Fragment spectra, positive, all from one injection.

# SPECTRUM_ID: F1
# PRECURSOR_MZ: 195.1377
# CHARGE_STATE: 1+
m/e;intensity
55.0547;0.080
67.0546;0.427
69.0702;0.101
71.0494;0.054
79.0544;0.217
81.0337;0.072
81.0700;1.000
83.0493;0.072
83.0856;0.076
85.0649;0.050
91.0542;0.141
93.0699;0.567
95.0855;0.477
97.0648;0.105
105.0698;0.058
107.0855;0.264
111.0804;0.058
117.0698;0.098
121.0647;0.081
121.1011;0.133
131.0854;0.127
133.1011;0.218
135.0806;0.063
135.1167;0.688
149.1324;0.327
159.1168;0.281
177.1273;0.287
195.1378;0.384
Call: Ion formula C12H19O2+; adduct and structure open. Estimated probability 1.00. tR 5.0 min.
Fragment ions: 195.1378 C12H19O2+ (precursor); 177.1273 C12H17O+ loss of H2O; 159.1168 C12H15+ loss of 2 H2O; 149.1324 C11H17+ loss of CH2O2; 135.0806 C9H11O+ loss of C3H8O; 121.0647 C8H9O+ loss of C4H10O; 117.0698 C9H9+ loss of C3H10O2; 111.0804 C7H11O+ loss of C5H8O; 107.0855 C8H11+ loss of C4H8O2; 105.0698 C8H9+ loss of C4H10O2; 97.0648 C6H9O+ loss of C6H10O; 95.0855 C7H11+; 93.0699 C7H9+; 91.0542 C7H7+; 85.0649 C5H9O+; 83.0856 C6H11+; 83.0493 C5H7O+; 81.0700 C6H9+; 81.0337 C5H5O+; 79.0544 C6H7+; 71.0494 C4H7O+; 69.0702 C5H9+; 67.0546 C5H7+; 55.0547 C4H7+

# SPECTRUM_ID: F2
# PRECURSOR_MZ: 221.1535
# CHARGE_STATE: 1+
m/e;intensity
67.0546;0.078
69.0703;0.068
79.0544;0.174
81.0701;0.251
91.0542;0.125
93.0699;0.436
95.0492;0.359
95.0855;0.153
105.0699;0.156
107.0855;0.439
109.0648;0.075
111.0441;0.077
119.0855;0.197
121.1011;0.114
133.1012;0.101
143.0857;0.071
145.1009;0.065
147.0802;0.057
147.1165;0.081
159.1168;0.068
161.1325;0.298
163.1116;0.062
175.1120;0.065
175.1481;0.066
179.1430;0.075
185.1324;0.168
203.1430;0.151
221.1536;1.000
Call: Ion formula C14H21O2+; adduct and structure open. Estimated probability 1.00. tR 5.0 min.
Fragment ions: 221.1536 C14H21O2+ (precursor); 203.1430 C14H19O+ loss of H2O; 185.1324 C14H17+ loss of 2 H2O; 179.1430 C12H19O+ loss of C2H2O; 175.1481 C13H19+ loss of CH2O2; 175.1120 C12H15O+ loss of C2H6O; 163.1116 C11H15O+ loss of C3H6O; 161.1325 C12H17+ loss of C2H4O2; 159.1168 C12H15+ loss of C2H6O2; 147.0802 C10H11O+ loss of C4H10O; 143.0857 C11H11+ loss of C3H10O2; 119.0855 C9H11+; 111.0441 C6H7O2+; 109.0648 C7H9O+; 107.0855 C8H11+; 105.0699 C8H9+; 95.0855 C7H11+; 95.0492 C6H7O+; 93.0699 C7H9+; 91.0542 C7H7+; 81.0701 C6H9+; 79.0544 C6H7+; 69.0703 C5H9+; 67.0546 C5H7+

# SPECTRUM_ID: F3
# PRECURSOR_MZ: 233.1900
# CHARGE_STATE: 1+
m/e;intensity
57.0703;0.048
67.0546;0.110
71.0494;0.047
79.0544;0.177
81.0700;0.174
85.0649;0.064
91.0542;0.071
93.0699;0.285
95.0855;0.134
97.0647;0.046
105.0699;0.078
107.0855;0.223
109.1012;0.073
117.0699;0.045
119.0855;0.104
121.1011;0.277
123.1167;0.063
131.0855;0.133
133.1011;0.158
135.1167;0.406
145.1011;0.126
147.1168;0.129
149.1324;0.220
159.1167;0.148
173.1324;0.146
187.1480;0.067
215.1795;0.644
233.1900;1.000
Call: Ion formula C16H25O+; adduct and structure open. Estimated probability 1.00. tR 5.0 min.
Fragment ions: 233.1900 C16H25O+ (precursor); 215.1795 C16H23+ loss of H2O; 187.1480 C14H19+ loss of C2H6O; 173.1324 C13H17+ loss of C3H8O; 159.1167 C12H15+ loss of C4H10O; 149.1324 C11H17+ loss of C5H8O; 123.1167 C9H15+; 119.0855 C9H11+; 117.0699 C9H9+; 109.1012 C8H13+; 107.0855 C8H11+; 105.0699 C8H9+; 97.0647 C6H9O+; 95.0855 C7H11+; 93.0699 C7H9+; 91.0542 C7H7+; 85.0649 C5H9O+; 81.0700 C6H9+; 79.0544 C6H7+; 71.0494 C4H7O+; 67.0546 C5H7+; 57.0703 C4H9+

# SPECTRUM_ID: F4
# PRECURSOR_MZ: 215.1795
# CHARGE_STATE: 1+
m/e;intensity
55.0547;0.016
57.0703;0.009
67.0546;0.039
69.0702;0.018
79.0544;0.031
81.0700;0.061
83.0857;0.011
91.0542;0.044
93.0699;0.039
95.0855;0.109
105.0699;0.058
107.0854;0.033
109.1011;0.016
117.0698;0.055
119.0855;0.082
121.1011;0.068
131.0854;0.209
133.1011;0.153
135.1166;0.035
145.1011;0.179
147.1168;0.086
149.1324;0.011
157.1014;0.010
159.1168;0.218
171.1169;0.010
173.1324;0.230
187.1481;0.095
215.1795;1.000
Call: Ion formula C16H23+; adduct and structure open. Estimated probability 1.00. tR 5.1 min.
Fragment ions: 215.1795 C16H23+ (precursor); 187.1481 C14H19+ loss of C2H4; 173.1324 C13H17+ loss of C3H6; 171.1169 C13H15+ loss of C3H8; 159.1168 C12H15+ loss of C4H8; 157.1014 C12H13+ loss of C4H10; 149.1324 C11H17+ loss of C5H6; 119.0855 C9H11+ loss of C7H12; 117.0698 C9H9+ loss of C7H14; 109.1011 C8H13+; 107.0854 C8H11+; 105.0699 C8H9+; 95.0855 C7H11+; 93.0699 C7H9+; 91.0542 C7H7+; 83.0857 C6H11+; 81.0700 C6H9+; 79.0544 C6H7+; 69.0702 C5H9+; 67.0546 C5H7+; 57.0703 C4H9+; 55.0547 C4H7+

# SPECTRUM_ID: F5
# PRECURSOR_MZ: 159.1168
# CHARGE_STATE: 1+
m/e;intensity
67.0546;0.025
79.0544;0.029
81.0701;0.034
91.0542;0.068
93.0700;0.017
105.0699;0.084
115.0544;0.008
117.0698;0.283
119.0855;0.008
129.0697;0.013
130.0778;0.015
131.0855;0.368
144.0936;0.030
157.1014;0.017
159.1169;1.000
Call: Ion formula C12H15+; adduct and structure open. Estimated probability 1.00. tR 5.1 min.
Fragment ions: 159.1169 C12H15+ (precursor); 117.0698 C9H9+ loss of C3H6; 105.0699 C8H9+ loss of C4H6; 93.0700 C7H9+ loss of C5H6; 91.0542 C7H7+ loss of C5H8; 81.0701 C6H9+ loss of C6H6; 79.0544 C6H7+ loss of C6H8; 67.0546 C5H7+ loss of C7H8

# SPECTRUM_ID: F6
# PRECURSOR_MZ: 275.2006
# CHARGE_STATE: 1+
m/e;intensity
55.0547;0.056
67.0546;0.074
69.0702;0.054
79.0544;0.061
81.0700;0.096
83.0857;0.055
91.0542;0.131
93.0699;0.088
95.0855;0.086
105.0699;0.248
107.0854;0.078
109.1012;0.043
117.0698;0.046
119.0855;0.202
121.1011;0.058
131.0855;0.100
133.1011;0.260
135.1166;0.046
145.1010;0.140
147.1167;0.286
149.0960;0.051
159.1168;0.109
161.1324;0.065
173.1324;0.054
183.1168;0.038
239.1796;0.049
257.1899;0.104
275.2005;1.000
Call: Ion formula C18H27O2+; adduct and structure open. Estimated probability 1.00. tR 5.1 min.
Fragment ions: 275.2005 C18H27O2+ (precursor); 257.1899 C18H25O+ loss of H2O; 239.1796 C18H23+ loss of 2 H2O; 173.1324 C13H17+; 161.1324 C12H17+; 159.1168 C12H15+; 149.0960 C10H13O+; 119.0855 C9H11+; 117.0698 C9H9+; 109.1012 C8H13+; 107.0854 C8H11+; 105.0699 C8H9+; 95.0855 C7H11+; 93.0699 C7H9+; 91.0542 C7H7+; 83.0857 C6H11+; 81.0700 C6H9+; 79.0544 C6H7+; 69.0702 C5H9+; 67.0546 C5H7+; 55.0547 C4H7+

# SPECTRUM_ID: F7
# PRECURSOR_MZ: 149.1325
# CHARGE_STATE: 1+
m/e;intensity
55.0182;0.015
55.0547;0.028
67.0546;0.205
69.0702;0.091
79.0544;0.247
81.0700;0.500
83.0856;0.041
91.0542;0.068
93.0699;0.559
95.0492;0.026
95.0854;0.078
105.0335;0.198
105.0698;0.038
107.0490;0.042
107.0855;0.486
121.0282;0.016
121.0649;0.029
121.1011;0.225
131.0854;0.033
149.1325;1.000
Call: Ion formula C11H17+; adduct and structure open. Estimated probability 1.00. tR 5.1 min.
Fragment ions: 149.1325 C11H17+ (precursor); 107.0855 C8H11+ loss of C3H6; 105.0698 C8H9+ loss of C3H8; 95.0854 C7H11+ loss of C4H6; 93.0699 C7H9+ loss of C4H8; 91.0542 C7H7+ loss of C4H10; 83.0856 C6H11+ loss of C5H6; 81.0700 C6H9+ loss of C5H8; 79.0544 C6H7+ loss of C5H10; 69.0702 C5H9+ loss of C6H8; 67.0546 C5H7+ loss of C6H10; 55.0547 C4H7+ loss of C7H10

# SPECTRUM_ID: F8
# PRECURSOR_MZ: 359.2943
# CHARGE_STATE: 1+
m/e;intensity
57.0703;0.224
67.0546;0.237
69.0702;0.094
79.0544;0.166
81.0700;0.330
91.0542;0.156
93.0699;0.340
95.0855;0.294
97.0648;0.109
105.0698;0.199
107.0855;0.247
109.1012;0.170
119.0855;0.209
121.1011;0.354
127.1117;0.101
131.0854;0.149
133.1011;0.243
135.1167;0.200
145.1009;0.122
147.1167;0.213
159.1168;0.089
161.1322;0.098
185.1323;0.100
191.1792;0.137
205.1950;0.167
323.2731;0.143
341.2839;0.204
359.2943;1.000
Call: Ion formula C24H39O2+; adduct and structure open. Estimated probability 1.00. tR 5.1 min.
Fragment ions: 359.2943 C24H39O2+ (precursor); 341.2839 C24H37O+ loss of H2O; 323.2731 C24H35+ loss of 2 H2O; 205.1950 C15H25+; 191.1792 C14H23+; 185.1323 C14H17+; 161.1322 C12H17+; 159.1168 C12H15+; 127.1117 C8H15O+; 119.0855 C9H11+; 109.1012 C8H13+; 107.0855 C8H11+; 105.0698 C8H9+; 97.0648 C6H9O+; 95.0855 C7H11+; 93.0699 C7H9+; 91.0542 C7H7+; 81.0700 C6H9+; 79.0544 C6H7+; 69.0702 C5H9+; 67.0546 C5H7+; 57.0703 C4H9+

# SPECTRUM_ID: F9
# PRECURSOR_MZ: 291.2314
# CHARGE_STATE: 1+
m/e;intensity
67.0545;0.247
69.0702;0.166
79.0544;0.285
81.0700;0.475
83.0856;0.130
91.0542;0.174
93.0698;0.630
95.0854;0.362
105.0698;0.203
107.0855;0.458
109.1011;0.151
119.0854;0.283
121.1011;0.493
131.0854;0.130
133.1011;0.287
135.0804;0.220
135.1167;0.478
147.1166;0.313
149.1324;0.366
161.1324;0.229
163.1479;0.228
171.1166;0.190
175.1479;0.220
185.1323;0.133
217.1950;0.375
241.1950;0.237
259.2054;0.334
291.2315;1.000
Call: Ion formula C19H31O2+; adduct and structure open. Estimated probability 1.00. tR 5.1 min.
Fragment ions: 291.2315 C19H31O2+ (precursor); 259.2054 C18H27O+ loss of CH4O; 241.1950 C18H25+ loss of CH6O2; 217.1950 C16H25+ loss of C3H6O2; 175.1479 C13H19+; 163.1479 C12H19+; 161.1324 C12H17+; 149.1324 C11H17+; 135.0804 C9H11O+; 119.0854 C9H11+; 109.1011 C8H13+; 107.0855 C8H11+; 105.0698 C8H9+; 95.0854 C7H11+; 93.0698 C7H9+; 91.0542 C7H7+; 83.0856 C6H11+; 81.0700 C6H9+; 79.0544 C6H7+; 69.0702 C5H9+; 67.0545 C5H7+

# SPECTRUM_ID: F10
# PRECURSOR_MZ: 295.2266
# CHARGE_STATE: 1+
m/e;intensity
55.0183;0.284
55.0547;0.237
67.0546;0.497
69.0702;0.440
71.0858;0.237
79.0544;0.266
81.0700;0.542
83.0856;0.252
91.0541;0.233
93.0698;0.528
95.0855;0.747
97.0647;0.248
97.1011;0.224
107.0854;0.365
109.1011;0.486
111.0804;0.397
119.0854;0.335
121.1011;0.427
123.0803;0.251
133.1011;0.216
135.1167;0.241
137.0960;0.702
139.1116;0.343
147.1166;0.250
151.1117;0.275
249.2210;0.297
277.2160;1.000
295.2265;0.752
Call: Ion formula C18H31O3+; adduct and structure open. Estimated probability 1.00. tR 5.1 min.
Fragment ions: 295.2265 C18H31O3+ (precursor); 277.2160 C18H29O2+ loss of H2O; 249.2210 C17H29O+ loss of CH2O2; 151.1117 C10H15O+; 139.1116 C9H15O+; 137.0960 C9H13O+; 123.0803 C8H11O+; 119.0854 C9H11+; 111.0804 C7H11O+; 109.1011 C8H13+; 107.0854 C8H11+; 97.1011 C7H13+; 97.0647 C6H9O+; 95.0855 C7H11+; 93.0698 C7H9+; 91.0541 C7H7+; 83.0856 C6H11+; 81.0700 C6H9+; 79.0544 C6H7+; 71.0858 C5H11+; 69.0702 C5H9+; 67.0546 C5H7+; 55.0547 C4H7+; 55.0183 C3H3O+

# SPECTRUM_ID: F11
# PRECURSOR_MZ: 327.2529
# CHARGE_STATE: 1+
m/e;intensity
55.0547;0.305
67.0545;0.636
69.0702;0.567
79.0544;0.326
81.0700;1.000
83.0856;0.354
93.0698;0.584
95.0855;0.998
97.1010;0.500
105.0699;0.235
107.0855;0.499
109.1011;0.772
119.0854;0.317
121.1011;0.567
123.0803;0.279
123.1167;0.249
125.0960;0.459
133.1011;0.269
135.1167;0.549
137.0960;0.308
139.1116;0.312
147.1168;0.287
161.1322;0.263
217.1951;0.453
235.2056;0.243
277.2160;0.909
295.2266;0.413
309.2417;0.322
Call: Ion C19H35O4+, likely [M+H]+ of C19H34O4; structure open. Estimated probability 0.90. tR 5.1 min.
Fragment ions: 309.2417 C19H33O3+ loss of H2O; 295.2266 C18H31O3+ loss of CH4O; 277.2160 C18H29O2+ loss of CH6O2; 235.2056 C16H27O+ loss of C3H8O3; 217.1951 C16H25+; 161.1322 C12H17+; 139.1116 C9H15O+; 137.0960 C9H13O+; 125.0960 C8H13O+; 123.1167 C9H15+; 123.0803 C8H11O+; 119.0854 C9H11+; 109.1011 C8H13+; 107.0855 C8H11+; 105.0699 C8H9+; 97.1010 C7H13+; 95.0855 C7H11+; 93.0698 C7H9+; 83.0856 C6H11+; 81.0700 C6H9+; 79.0544 C6H7+; 69.0702 C5H9+; 67.0545 C5H7+; 55.0547 C4H7+

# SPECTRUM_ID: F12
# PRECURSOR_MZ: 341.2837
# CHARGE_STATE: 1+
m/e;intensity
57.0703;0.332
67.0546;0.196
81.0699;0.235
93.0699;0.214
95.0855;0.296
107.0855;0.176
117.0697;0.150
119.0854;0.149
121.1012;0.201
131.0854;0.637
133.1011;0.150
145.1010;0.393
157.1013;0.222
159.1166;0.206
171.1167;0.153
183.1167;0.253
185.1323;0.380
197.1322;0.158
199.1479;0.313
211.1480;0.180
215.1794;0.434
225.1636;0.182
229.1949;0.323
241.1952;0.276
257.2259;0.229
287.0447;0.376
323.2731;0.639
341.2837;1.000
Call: Ion formula C24H37O+; adduct and structure open. Estimated probability 0.99. Possibly an in-source product of F8. tR 5.1 min.
Fragment ions: 341.2837 C24H37O+ (precursor); 323.2731 C24H35+ loss of H2O; 257.2259 C19H29+ loss of C5H8O; 241.1952 C18H25+; 229.1949 C17H25+; 225.1636 C17H21+; 215.1794 C16H23+; 211.1480 C16H19+; 199.1479 C15H19+; 197.1322 C15H17+; 185.1323 C14H17+; 183.1167 C14H15+; 171.1167 C13H15+; 159.1166 C12H15+; 157.1013 C12H13+; 119.0854 C9H11+; 117.0697 C9H9+; 107.0855 C8H11+; 95.0855 C7H11+; 93.0699 C7H9+; 81.0699 C6H9+; 67.0546 C5H7+; 57.0703 C4H9+

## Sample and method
Source given for the study: environmental samples
Acquired on: Q Exactive
Method: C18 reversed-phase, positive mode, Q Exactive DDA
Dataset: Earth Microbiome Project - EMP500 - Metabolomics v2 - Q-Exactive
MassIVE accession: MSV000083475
